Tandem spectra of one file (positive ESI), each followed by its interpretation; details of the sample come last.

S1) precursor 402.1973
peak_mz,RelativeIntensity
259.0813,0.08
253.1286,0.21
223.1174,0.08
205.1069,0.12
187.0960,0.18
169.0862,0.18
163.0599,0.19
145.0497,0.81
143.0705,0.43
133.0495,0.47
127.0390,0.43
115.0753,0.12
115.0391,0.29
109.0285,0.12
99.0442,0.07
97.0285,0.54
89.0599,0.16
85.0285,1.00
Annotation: Fragment formulas: 145.0497 C6H9O4+, 143.0705 C7H11O3+, 133.0495 C5H9O4+, 127.0390 C6H7O3+, 97.0285 C5H5O2+, 85.0285 C4H5O2+. C15H32NO11+; most likely C15H28O11 as [M+NH4]+. No structure assigned. (p = 0.99). Retention 0.5 min.

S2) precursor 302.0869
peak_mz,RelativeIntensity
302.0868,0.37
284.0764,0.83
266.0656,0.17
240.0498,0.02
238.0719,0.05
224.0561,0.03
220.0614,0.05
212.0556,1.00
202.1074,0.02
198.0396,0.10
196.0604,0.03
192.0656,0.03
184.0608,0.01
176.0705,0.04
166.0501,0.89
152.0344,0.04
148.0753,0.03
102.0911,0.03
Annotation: Fragment formulas: 212.0556 C9H10NO5+, 166.0501 C8H8NO3+. C12H16NO8+; most likely C12H15NO8 as [M+H]+. No structure assigned. (p = 0.97). Retention 0.5 min.

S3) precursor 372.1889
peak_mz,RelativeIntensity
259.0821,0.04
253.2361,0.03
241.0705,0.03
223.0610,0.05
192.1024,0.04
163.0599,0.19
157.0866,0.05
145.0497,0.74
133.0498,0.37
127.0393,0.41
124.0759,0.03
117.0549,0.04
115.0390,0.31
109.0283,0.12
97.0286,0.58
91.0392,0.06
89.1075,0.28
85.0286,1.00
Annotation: Peaks explained: 145.0497 C6H9O4+, 97.0286 C5H5O2+, 85.0286 C4H5O2+. C14H30NO10+; most likely C14H26O10 as [M+NH4]+. No structure assigned. (p = 0.94). Retention 0.6 min.
Possible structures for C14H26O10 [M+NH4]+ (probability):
CCCOC1OC(COC2OCC(O)C(O)C2O)C(O)C(O)C1O 0.17
CC(C)OC1OC(COC2OCC(O)C(O)C2O)C(O)C(O)C1O 0.04
CC(C)OC1OC(COC2OCC(O)(CO)C2O)C(O)C(O)C1O 0.03
other 0.76

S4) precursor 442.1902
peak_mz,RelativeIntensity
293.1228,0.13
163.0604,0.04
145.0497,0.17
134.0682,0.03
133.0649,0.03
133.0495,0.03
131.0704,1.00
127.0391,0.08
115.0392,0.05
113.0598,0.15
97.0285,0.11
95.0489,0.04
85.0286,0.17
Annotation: Fragments: 131.0704 C6H11O3+, 85.0286 C4H5O2+. C17H32NO12+; most likely C17H28O12 as [M+NH4]+. No structure assigned. (p = 0.99). Retention 0.6 min.

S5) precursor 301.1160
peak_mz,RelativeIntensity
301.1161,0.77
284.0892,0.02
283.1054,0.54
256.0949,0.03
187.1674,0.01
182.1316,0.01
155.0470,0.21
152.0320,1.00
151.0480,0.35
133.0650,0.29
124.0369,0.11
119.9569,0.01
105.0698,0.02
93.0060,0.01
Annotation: Peaks explained: 283.1054 C14H16N2NaO3+, 155.0470 C9H8NaO+, 152.0320 C5H7NNaO3+, 151.0480 C5H8N2NaO2+, 133.0650 C9H9O+, 124.0369 C4H7NNaO2+. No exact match. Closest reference: a known compound, COc1cc(CNC(CCC(N)=O)C(=O)O)cc(OC)c1O ([M+Na]+ 335.1214), shifted by -34.0055 (-H2O2). Ion C14H18N2NaO4+, neutral C14H18N2O4. Suggests H2O2 fewer. The formula is firmer than the structure. Retention 1.4 min.

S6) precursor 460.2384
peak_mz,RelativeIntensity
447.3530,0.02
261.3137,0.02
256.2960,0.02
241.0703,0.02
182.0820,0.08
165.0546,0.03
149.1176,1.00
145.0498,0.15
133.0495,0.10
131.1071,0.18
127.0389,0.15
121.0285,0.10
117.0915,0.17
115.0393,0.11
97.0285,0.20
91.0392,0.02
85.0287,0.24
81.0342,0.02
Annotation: Fragments: 149.1176 C7H17O3+, 145.0498 C6H9O4+, 131.1071 C7H15O2+, 117.0915 C6H13O2+, 97.0285 C5H5O2+, 85.0287 C4H5O2+. C18H38NO12+; most likely C18H34O12 as [M+NH4]+. No structure assigned. (p = 0.96). Retention 1.6 min.

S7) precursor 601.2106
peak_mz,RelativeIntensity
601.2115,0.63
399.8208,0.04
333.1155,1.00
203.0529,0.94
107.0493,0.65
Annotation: Main product ions: 333.1155 C12H22NaO9+, 203.0529 C6H12NaO6+, 107.0493 C7H7O+. C25H38NaO15+; most likely C25H38O15 as [M+Na]+. No structure assigned. (p = 0.99). Retention 1.9 min.
Possible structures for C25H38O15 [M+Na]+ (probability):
CCC(C)(OC1OC(CO)C(O)C(O)C1O)C(O)C(=O)OCc1ccc(OC2OC(CO)C(O)C(O)C2O)cc1 (in silico) 0.11
CCC(C)(O)C(OC1OC(CO)C(O)C(O)C1O)C(=O)OCc1ccc(OC2OC(CO)C(O)C(O)C2O)cc1 (in silico) 0.03
other 0.86

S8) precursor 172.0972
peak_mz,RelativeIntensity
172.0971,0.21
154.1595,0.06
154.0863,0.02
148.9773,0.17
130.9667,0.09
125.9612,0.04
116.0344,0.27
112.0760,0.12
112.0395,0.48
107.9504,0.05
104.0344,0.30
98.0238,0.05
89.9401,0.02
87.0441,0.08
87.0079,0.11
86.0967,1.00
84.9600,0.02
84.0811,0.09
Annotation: Peaks explained: 112.0395 C5H6NO2+, 104.0344 C3H6NO3+, 86.0967 C5H12N+. Composition C8H14NO3+; not identified further. Possibly formed in the source. (p = 1.00). Retention 1.9 min.

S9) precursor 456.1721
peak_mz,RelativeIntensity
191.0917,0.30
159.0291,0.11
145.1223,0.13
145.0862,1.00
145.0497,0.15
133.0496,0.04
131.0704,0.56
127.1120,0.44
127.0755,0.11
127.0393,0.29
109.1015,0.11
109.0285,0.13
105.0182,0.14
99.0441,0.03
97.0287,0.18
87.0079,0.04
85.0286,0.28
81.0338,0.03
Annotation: Assigned ions: 145.0862 C7H13O3+, 131.0704 C6H11O3+, 127.1120 C8H15O+. Composition C17H30NO13+; not identified further. (p = 1.00). Retention 2.1 min.

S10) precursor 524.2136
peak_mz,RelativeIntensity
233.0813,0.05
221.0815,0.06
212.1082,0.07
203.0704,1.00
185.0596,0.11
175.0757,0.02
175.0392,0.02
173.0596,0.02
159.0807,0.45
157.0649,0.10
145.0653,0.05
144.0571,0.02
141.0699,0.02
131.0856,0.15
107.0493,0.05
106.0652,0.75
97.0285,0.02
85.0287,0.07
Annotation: Assigned ions: 203.0704 C12H11O3+, 185.0596 C12H9O2+, 159.0807 C11H11O+, 131.0856 C10H11+. Composition C25H34NO11+; not identified further. (p = 0.99). Retention 2.4 min.

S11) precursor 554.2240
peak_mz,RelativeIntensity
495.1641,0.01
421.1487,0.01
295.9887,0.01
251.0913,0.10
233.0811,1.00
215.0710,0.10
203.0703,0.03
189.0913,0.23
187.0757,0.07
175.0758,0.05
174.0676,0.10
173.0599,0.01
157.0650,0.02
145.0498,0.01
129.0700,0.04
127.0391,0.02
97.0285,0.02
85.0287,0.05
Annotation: Fragment formulas: 251.0913 C13H15O5+, 233.0811 C13H13O4+, 215.0710 C13H11O3+, 189.0913 C12H13O2+, 187.0757 C12H11O2+, 175.0758 C11H11O2+. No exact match. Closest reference: Isolariciresinol 9'-O-glucoside, COc1cc(C2c3cc(O)c(OC)cc3CC(CO)C2COC2OC(CO)C(O)C(O)C2O)ccc1O ([M+NH4]+ 540.2439), shifted by +13.9793 (+O -H2). Ion C26H36NO12+, neutral C26H32O12. Most simply CH2 oxidized to a carbonyl, position undetermined. The scaffold is a hypothesis. Retention 2.5 min.

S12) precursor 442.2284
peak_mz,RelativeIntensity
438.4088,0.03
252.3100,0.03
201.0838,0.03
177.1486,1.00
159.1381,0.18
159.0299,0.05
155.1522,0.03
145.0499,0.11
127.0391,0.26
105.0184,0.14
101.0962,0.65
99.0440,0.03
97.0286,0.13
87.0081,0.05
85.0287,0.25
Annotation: Fragment formulas: 177.1486 C9H21O3+, 159.1381 C9H19O2+, 127.0391 C6H7O3+, 105.0184 C3H5O4+, 101.0962 C6H13O+, 85.0287 C4H5O2+. C18H36NO11+; most likely C18H32O11 as [M+NH4]+. No structure assigned. (p = 0.99). Retention 2.7 min.

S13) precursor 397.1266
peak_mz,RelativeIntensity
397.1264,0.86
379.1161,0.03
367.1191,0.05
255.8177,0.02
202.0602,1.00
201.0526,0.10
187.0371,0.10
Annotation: Assigned ions: 201.0526 C10H10NaO3+, 187.0371 C9H8NaO3+. C20H22NaO7+; most likely C20H22O7 as [M+Na]+. No structure assigned. (p = 0.93). Retention 2.9 min.

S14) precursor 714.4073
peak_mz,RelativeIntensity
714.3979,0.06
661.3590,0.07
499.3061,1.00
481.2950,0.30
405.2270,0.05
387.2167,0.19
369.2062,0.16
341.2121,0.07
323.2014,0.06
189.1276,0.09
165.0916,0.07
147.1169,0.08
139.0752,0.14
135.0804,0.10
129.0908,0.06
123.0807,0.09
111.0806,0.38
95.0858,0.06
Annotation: Fragments: 387.2167 C23H31O5+, 111.0806 C7H11O+. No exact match. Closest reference: arvenin III, CC(C)(O)C=CC(=O)C(C)(O)C1C(O)CC2(C)C3CC=C4C(CC(OC5OC(CO)C(O)C(O)C5O)C(=O)C4(C)C)C3(C)C(=O)CC12C ([M+NH4]+ 696.3954), shifted by +18.0106 (+H2O). Ion formula C36H60NO13+. Treat the relationship as a lead only. Retention 3.0 min.

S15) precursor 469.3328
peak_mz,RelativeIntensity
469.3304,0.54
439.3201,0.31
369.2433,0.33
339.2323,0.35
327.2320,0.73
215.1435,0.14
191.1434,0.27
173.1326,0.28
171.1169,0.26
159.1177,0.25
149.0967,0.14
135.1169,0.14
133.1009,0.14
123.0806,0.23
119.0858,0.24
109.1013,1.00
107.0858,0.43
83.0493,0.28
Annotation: Fragment formulas: 327.2320 C22H31O2+, 109.1013 C8H13+, 107.0858 C8H11+. Composition C30H45O4+; not identified further. (p = 1.00). Retention 3.8 min.

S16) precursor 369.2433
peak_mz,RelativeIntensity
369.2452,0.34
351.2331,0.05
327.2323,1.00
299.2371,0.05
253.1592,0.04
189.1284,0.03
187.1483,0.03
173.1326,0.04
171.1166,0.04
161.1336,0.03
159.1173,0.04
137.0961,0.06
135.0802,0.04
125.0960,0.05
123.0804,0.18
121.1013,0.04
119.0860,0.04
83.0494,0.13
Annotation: Fragments: 327.2323 C22H31O2+, 137.0961 C9H13O+, 123.0804 C8H11O+, 83.0494 C5H7O+. Composition C24H33O3+; not identified further. (p = 1.00). Retention 3.8 min.

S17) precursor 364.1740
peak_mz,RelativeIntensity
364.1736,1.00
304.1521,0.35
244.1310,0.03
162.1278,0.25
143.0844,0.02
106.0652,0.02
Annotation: Peaks explained: 304.1521 C15H23NNaO4+, 244.1310 C13H19NNaO2+, 162.1278 C11H16N+, 106.0652 C7H8N+. C17H27NNaO6+; most likely C17H27NO6 as [M+Na]+. No structure assigned. (p = 0.97). Retention 4.2 min.

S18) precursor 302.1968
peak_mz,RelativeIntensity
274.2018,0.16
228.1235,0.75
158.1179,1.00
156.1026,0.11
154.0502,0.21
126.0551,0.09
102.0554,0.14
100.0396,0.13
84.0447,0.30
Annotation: Fragment formulas: 228.1235 C11H18NO4+, 158.1179 C8H16NO2+, 84.0447 C4H6NO+. C15H28NO5+; most likely C15H27NO5 as [M+H]+. No structure assigned. (p = 0.88). Retention 4.6 min.

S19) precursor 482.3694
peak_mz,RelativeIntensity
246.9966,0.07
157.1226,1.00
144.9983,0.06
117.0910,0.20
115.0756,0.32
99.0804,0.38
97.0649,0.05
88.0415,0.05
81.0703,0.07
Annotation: Peaks explained: 157.1226 C9H17O2+, 117.0910 C6H13O2+, 115.0756 C6H11O2+, 99.0804 C6H11O+. C24H52NO8+; most likely C24H48O8 as [M+NH4]+. No structure assigned. Likely class: Organooxygen compounds. (p = 0.85). Retention 4.8 min.
Possible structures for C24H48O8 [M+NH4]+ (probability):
C=CCOCC(C)OCC(C)OCC(C)OCC(C)OCC(C)OCC(C)OCC(C)O (in silico) 0.18
C=CCOC(C)COC(C)COC(C)COC(C)COC(C)COC(C)COC(C)CO (in silico) 0.03
other 0.79

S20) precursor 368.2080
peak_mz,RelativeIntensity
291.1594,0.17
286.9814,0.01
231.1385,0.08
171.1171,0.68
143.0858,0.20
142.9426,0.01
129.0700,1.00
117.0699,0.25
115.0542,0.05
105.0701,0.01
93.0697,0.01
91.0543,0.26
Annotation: Fragment formulas: 291.1594 C17H23O4+, 171.1171 C13H15+, 143.0858 C11H11+, 129.0700 C10H9+, 117.0699 C9H9+, 91.0543 C7H7+. C19H30NO6+; most likely C19H26O6 as [M+NH4]+. No structure assigned. (p = 0.96). Retention 4.9 min.

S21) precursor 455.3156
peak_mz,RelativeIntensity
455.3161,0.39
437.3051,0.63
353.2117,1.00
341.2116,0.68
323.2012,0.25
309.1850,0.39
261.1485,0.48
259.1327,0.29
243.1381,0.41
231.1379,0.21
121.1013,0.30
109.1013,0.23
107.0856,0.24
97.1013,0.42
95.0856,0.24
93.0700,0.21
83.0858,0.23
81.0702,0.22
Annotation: Assigned ions: 353.2117 C23H29O3+, 341.2116 C22H29O3+. Composition C29H43O4+; not identified further. (p = 0.99). Retention 5.0 min.

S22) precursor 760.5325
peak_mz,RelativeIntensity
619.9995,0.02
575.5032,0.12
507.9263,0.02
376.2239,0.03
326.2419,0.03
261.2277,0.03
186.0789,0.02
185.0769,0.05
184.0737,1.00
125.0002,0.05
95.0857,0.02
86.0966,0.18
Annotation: Peaks explained: 575.5032 C37H67O4+, 184.0737 C5H15NO4P+, 125.0002 C2H6O4P+, 86.0966 C5H12N+. Level 3: PC O-36:8 | C44H74NO7P | [M+H]+. Retention 5.0 min.

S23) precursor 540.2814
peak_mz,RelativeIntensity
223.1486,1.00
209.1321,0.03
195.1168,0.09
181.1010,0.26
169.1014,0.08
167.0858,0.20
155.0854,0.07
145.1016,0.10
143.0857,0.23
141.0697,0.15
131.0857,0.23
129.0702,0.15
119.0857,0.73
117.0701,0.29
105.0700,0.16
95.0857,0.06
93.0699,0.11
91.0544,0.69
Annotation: C27H42NO10+; most likely C27H38O10 as [M+NH4]+. No structure assigned. (p = 0.85). Retention 5.1 min.

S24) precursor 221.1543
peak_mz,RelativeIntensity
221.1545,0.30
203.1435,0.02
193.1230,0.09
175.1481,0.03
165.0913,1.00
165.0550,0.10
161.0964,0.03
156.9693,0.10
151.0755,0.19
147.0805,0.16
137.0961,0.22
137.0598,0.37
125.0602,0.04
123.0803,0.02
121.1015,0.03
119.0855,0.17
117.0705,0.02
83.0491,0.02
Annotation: Fragments: 165.0913 C10H13O2+, 137.0598 C8H9O2+. Composition C14H21O2+; not identified further. (p = 1.00). Retention 5.1 min.

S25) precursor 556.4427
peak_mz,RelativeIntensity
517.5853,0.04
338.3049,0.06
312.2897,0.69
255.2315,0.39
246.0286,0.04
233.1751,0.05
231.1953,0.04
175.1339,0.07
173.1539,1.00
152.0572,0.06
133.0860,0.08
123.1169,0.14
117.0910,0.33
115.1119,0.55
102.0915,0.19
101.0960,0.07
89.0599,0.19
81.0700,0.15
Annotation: Fragments: 255.2315 C16H31O2+, 173.1539 C10H21O2+, 117.0910 C6H13O2+, 115.1119 C7H15O+. C28H62NO9+; most likely C28H58O9 as [M+NH4]+. No structure assigned. (p = 0.91). Retention 5.3 min.
Possible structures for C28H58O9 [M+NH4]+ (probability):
CCCCOCC(C)OCC(C)OCC(C)OCC(C)OCC(C)OCC(C)OCC(C)OCC(C)O 0.25
CCCCOC(C)COC(C)COC(C)COC(C)COC(C)COC(C)COC(C)COC(C)CO 0.06
other 0.69

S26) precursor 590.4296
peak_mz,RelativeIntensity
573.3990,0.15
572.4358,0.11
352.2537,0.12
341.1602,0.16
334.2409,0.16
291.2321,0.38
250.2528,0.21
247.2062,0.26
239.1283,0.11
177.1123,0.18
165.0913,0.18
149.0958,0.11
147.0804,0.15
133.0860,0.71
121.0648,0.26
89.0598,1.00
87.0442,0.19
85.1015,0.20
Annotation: Main product ions: 291.2321 C19H31O2+, 250.2528 C17H32N+, 247.2062 C17H27O+, 121.0648 C8H9O+, 87.0442 C4H7O2+, 85.1015 C6H13+. Composition C31H60NO9+; not identified further. Likely class: Phenol ethers. (p = 1.00). Retention 5.4 min.

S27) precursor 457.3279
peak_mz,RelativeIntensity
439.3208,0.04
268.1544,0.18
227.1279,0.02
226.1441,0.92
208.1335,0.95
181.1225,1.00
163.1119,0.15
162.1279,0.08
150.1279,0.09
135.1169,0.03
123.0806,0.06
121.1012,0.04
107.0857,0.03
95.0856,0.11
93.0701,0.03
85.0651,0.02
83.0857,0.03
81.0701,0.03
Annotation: Assigned ions: 208.1335 C12H18NO2+, 181.1225 C11H17O2+. Best ion formula, uncertain: C24H45N2O6+. (p = 0.62). Retention 5.4 min.

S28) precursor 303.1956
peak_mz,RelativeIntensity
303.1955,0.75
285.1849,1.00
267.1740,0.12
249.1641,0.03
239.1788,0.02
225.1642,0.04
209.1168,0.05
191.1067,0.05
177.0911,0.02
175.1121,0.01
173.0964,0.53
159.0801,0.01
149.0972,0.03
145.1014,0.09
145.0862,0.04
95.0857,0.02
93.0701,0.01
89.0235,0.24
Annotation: Main product ions: 285.1849 C19H25O2+, 267.1740 C19H23O+, 209.1168 C12H17O3+, 173.0964 C12H13O+, 145.1014 C11H13+, 89.0235 C3H5O3+. Composition C19H27O3+; not identified further. (p = 1.00). Retention 5.4 min.

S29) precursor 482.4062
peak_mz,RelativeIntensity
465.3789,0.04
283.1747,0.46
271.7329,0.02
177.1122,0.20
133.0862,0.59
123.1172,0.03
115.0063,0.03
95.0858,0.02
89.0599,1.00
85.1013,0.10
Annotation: Fragment formulas: 465.3789 C25H53O7+, 283.1747 C12H27O7+, 85.1013 C6H13+. C25H56NO7+; most likely C25H52O7 as [M+NH4]+. No structure assigned. (p = 0.93). Retention 5.6 min.
Possible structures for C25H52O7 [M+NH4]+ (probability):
CCCCCCCCCCCCCOCCOCCOCCOCCOCCOCCO 0.28
CCCCCCCCCCCC(C)OCCOCCOCCOCCOCCOCCO (in silico) 0.06
other 0.66

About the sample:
Organism or sample type: Cucumis melo
MS platform: Q Exactive
Treatment: Bacillus FZB42
Material: root
Study: bacterized plants
Repository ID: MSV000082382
